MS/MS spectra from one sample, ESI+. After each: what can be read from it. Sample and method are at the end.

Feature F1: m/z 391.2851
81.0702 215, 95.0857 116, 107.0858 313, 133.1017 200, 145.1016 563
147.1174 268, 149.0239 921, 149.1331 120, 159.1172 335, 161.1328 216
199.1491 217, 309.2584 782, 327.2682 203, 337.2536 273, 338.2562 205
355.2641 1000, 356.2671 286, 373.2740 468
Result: [M+H]+ of C24H38O4. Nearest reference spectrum 12-Ketolithocholic acid, CC(CCC(=O)O)C1CCC2C3CCC4CC(O)CCC4(C)C3CC(=O)C12C; the fit is partial, so an isomer is as likely. (Lipids and lipid-like molecules > Steroids and steroid derivatives). RT = 190 s.
Peak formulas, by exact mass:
- 373.2740 C24H37O3+
- 355.2641 C24H35O2+
- 337.2536 C24H33O+
- 327.2682 C23H35O+
- 309.2584 C23H33+
- 199.1491 C15H19+
- 161.1328 C12H17+
- 159.1172 C12H15+
- 149.1331 C11H17+
- 147.1174 C11H15+
- 145.1016 C11H13+
- 133.1017 C10H13+
- 107.0858 C8H11+
- 95.0857 C7H11+
- 81.0702 C6H9+

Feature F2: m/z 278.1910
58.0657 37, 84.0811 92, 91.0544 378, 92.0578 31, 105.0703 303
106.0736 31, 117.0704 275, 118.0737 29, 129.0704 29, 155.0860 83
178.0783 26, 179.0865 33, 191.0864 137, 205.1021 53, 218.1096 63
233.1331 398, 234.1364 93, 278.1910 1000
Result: Level 2: Amitriptyline | C20H23N | [M+H]+ | c1ccc2c(c1)C(=CCCN(C)C)c1ccccc1CC2. Compound class: Benzenoids > Dibenzocycloheptenes. RT = 230 s.
Peak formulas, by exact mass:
- 278.1910 C20H24N+ (precursor)
- 233.1331 C18H17+
- 218.1096 C17H14+•
- 205.1021 C16H13+ (*C=C1c2ccccc2CCc2ccccc21)
- 191.0864 C15H11+
- 179.0865 C14H11+
- 155.0860 C12H11+
- 129.0704 C10H9+
- 117.0704 C9H9+
- 105.0703 C8H9+
- 91.0544 C7H7+ benzyl/tropylium
- 84.0811 C5H10N+
- 58.0657 C3H8N+ dimethyliminium

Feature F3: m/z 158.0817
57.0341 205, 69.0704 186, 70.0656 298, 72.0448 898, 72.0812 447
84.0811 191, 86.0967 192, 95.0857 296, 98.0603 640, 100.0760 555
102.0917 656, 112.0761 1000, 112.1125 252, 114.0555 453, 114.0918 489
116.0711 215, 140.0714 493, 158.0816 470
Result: Likely formula C7H11NO3 ([M+H]+, ion C7H12NO3+). RT = 243 s.
Peak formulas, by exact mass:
- 158.0816 C7H12NO3+ (precursor)
- 140.0714 C7H10NO2+
- 116.0711 C5H10NO2+
- 114.0918 C6H12NO+
- 114.0555 C5H8NO2+
- 112.0761 C6H10NO+
- 102.0917 C5H12NO+
- 100.0760 C5H10NO+
- 98.0603 C5H8NO+
- 86.0967 C5H12N+
- 84.0811 C5H10N+
- 72.0812 C4H10N+
- 72.0448 C3H6NO+
- 70.0656 C4H8N+
- 69.0704 C5H9+
- 57.0341 C3H5O+
Candidates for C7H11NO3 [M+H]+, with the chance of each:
- 2-[[(E)-pent-2-enoyl]amino]acetic acid, CCC=CC(=O)NCC(=O)O (in silico): 0.12
- N,N-bis(2-oxopropyl)formamide, CC(=O)CN(C=O)CC(C)=O: 0.07
- something else: 0.81

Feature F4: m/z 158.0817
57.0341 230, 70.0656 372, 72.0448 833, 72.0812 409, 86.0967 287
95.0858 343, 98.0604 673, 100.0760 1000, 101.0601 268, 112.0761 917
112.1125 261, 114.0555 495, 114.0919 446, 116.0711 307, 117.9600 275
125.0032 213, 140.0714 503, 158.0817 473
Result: Likely formula C7H11NO3 ([M+H]+, ion C7H12NO3+). RT = 231 s.
Peak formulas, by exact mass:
- 158.0817 C7H12NO3+ (precursor)
- 140.0714 C7H10NO2+
- 116.0711 C5H10NO2+
- 114.0919 C6H12NO+
- 114.0555 C5H8NO2+
- 112.0761 C6H10NO+
- 101.0601 C5H9O2+
- 100.0760 C5H10NO+
- 98.0604 C5H8NO+
- 86.0967 C5H12N+
- 72.0812 C4H10N+
- 72.0448 C3H6NO+
- 70.0656 C4H8N+
- 57.0341 C3H5O+
Candidates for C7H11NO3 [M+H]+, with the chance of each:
- 2-[[(E)-pent-2-enoyl]amino]acetic acid, CCC=CC(=O)NCC(=O)O (in silico): 0.12
- N,N-bis(2-oxopropyl)formamide, CC(=O)CN(C=O)CC(C)=O: 0.07
- something else: 0.81

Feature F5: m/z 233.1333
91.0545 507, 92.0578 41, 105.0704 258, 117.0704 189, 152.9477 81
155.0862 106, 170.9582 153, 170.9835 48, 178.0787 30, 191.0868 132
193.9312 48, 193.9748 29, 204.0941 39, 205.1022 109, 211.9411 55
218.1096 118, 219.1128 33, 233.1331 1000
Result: Ion formula C18H17+; adduct and structure open. May be an in-source fragment. RT = 233 s.
Peak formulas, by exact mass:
- 233.1331 C18H17+ (precursor)
- 218.1096 C17H14+•
- 205.1022 C16H13+
- 191.0868 C15H11+
- 155.0862 C12H11+
- 117.0704 C9H9+
- 105.0704 C8H9+
- 91.0545 C7H7+

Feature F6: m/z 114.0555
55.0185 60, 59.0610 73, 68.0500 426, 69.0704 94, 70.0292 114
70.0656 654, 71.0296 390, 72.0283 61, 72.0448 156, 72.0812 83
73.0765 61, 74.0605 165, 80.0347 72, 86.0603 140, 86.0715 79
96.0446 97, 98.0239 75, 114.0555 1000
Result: Ion formula C5H8NO2+; adduct and structure open. May be an in-source fragment. RT = 256 s.
Peak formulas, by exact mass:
- 114.0555 C5H8NO2+ (precursor)
- 98.0239 C4H4NO2+
- 96.0446 C5H6NO+
- 86.0603 C4H8NO+
- 72.0448 C3H6NO+
- 70.0656 C4H8N+
- 70.0292 C3H4NO+
- 68.0500 C4H6N+
- 55.0185 C3H3O+

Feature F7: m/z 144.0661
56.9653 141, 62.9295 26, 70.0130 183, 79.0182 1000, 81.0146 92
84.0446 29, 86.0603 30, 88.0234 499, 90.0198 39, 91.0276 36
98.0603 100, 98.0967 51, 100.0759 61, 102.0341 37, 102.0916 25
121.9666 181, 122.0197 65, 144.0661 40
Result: Ion formula C6H10NO3+; adduct and structure open. May be an in-source fragment. RT = 189 s.
Peak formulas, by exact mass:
- 144.0661 C6H10NO3+ (precursor)
- 100.0759 C5H10NO+
- 98.0603 C5H8NO+
- 79.0182 C5H3O+

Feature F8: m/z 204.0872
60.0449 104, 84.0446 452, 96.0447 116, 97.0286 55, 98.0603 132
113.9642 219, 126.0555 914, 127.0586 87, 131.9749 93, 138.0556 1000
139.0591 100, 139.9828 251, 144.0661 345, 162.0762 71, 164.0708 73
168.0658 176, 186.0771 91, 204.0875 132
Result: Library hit: N-acetylglucosamine; C8H15NO6; [M+H-H2O]+; CC(=O)NC1C(O)OC(CO)C(O)C1O. (Organooxygen compounds). RT = 200 s.
Peak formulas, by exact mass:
- 204.0875 C8H14NO5+ (precursor)
- 186.0771 C8H12NO4+
- 168.0658 C8H10NO3+
- 162.0762 C6H12NO4+
- 144.0661 C6H10NO3+
- 138.0556 C7H8NO2+
- 126.0555 C6H8NO2+
- 98.0603 C5H8NO+
- 97.0286 C5H5O2+
- 96.0447 C5H6NO+
- 84.0446 C4H6NO+

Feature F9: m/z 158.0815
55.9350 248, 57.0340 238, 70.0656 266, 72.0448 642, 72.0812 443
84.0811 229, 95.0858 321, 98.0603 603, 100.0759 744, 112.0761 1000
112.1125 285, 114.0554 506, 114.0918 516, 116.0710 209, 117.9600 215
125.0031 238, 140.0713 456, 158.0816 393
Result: Likely formula C7H11NO3 ([M+H]+, ion C7H12NO3+). RT = 194 s.
Peak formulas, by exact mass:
- 158.0816 C7H12NO3+ (precursor)
- 140.0713 C7H10NO2+
- 116.0710 C5H10NO2+
- 114.0918 C6H12NO+
- 114.0554 C5H8NO2+
- 112.0761 C6H10NO+
- 100.0759 C5H10NO+
- 98.0603 C5H8NO+
- 84.0811 C5H10N+
- 72.0812 C4H10N+
- 72.0448 C3H6NO+
- 70.0656 C4H8N+
- 57.0340 C3H5O+
Candidates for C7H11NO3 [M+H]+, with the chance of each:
- 2-[[(E)-pent-2-enoyl]amino]acetic acid, CCC=CC(=O)NCC(=O)O (in silico): 0.12
- N,N-bis(2-oxopropyl)formamide, CC(=O)CN(C=O)CC(C)=O: 0.07
- something else: 0.81

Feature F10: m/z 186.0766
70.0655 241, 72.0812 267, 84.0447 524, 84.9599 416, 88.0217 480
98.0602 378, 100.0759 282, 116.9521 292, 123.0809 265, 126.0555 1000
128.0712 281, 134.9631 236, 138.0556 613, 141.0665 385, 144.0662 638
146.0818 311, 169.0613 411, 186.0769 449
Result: Ion formula C8H12NO4+; adduct and structure open. RT = 187 s.
Peak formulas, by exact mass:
- 186.0769 C8H12NO4+ (precursor)
- 144.0662 C6H10NO3+
- 138.0556 C7H8NO2+
- 128.0712 C6H10NO2+
- 126.0555 C6H8NO2+
- 100.0759 C5H10NO+
- 98.0602 C5H8NO+
- 84.0447 C4H6NO+
- 72.0812 C4H10N+
- 70.0655 C4H8N+

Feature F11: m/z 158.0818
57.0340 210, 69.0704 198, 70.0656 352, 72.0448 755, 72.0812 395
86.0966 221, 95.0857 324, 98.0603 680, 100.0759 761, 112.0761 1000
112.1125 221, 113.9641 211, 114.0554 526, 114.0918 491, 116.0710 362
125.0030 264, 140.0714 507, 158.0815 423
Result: Likely formula C7H11NO3 ([M+H]+, ion C7H12NO3+). RT = 218 s.
Peak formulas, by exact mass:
- 158.0815 C7H12NO3+ (precursor)
- 140.0714 C7H10NO2+
- 116.0710 C5H10NO2+
- 114.0918 C6H12NO+
- 114.0554 C5H8NO2+
- 112.0761 C6H10NO+
- 100.0759 C5H10NO+
- 98.0603 C5H8NO+
- 86.0966 C5H12N+
- 72.0812 C4H10N+
- 72.0448 C3H6NO+
- 70.0656 C4H8N+
- 69.0704 C5H9+
- 57.0340 C3H5O+
Candidates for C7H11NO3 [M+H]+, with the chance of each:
- 2-[[(E)-pent-2-enoyl]amino]acetic acid, CCC=CC(=O)NCC(=O)O (in silico): 0.12
- N,N-bis(2-oxopropyl)formamide, CC(=O)CN(C=O)CC(C)=O: 0.07
- something else: 0.81

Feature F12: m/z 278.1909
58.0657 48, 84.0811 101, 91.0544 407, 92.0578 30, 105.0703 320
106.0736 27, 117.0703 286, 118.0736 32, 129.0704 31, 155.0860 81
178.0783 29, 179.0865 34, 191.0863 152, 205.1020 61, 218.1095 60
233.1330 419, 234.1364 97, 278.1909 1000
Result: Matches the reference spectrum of Amitriptyline. Formula C20H23N, ion [M+H]+, structure CN(C)CCC=C1c2ccccc2CCc2ccccc21. (Dibenzocycloheptenes). RT = 251 s.
Peak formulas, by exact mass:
- 278.1909 C20H24N+ (precursor)
- 233.1330 C18H17+
- 218.1095 C17H14+•
- 205.1020 C16H13+ (*C=C1c2ccccc2CCc2ccccc21)
- 191.0863 C15H11+
- 179.0865 C14H11+
- 155.0860 C12H11+
- 129.0704 C10H9+
- 117.0703 C9H9+
- 105.0703 C8H9+
- 91.0544 C7H7+ benzyl/tropylium
- 84.0811 C5H10N+
- 58.0657 C3H8N+ dimethyliminium

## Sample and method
Instrument: Q Exactive
Run type: blank
Method: blank injection
Data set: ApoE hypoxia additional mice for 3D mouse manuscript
